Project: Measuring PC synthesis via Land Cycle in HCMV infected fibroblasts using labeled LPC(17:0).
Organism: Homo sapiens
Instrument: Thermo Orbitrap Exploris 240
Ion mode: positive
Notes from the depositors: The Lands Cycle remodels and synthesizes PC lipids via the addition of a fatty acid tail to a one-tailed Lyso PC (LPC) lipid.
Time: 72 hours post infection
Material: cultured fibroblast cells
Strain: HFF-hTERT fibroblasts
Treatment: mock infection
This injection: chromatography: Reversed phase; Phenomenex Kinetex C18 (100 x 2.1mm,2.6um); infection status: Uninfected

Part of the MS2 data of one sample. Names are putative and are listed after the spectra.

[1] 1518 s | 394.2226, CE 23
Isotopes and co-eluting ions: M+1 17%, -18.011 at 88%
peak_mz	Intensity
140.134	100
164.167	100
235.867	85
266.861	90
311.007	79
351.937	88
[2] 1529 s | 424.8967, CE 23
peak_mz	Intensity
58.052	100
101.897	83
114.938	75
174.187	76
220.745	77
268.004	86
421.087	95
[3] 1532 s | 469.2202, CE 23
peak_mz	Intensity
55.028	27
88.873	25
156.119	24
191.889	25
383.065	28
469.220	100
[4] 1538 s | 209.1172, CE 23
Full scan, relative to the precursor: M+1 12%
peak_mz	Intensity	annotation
83.951	5
116.942	5
123.881	5
135.080	92	C9H11O+ (C3H6O2 lost)
182.180	5
209.117	100	precursor
[5] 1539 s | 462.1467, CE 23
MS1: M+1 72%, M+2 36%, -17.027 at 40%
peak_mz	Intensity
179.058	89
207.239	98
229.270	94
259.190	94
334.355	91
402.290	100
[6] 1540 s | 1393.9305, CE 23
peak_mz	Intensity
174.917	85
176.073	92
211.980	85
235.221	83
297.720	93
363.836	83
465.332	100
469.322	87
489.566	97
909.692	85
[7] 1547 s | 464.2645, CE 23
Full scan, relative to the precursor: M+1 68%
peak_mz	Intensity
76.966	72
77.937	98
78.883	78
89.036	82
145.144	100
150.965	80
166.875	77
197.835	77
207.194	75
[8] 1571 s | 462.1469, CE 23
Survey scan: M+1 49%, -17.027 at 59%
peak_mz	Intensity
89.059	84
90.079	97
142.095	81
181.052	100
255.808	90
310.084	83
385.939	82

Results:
1 (394.2226): No confident match or formula.
2 (424.8967): Not annotated.
3 (469.2202): Unassigned.
4 (209.1172): The ion is C12H17O3+.
5 (462.1467): Unknown.
6 (1393.9305): No confident match or formula.
7 (464.2645): No annotation.
8 (462.1469): Not annotated.
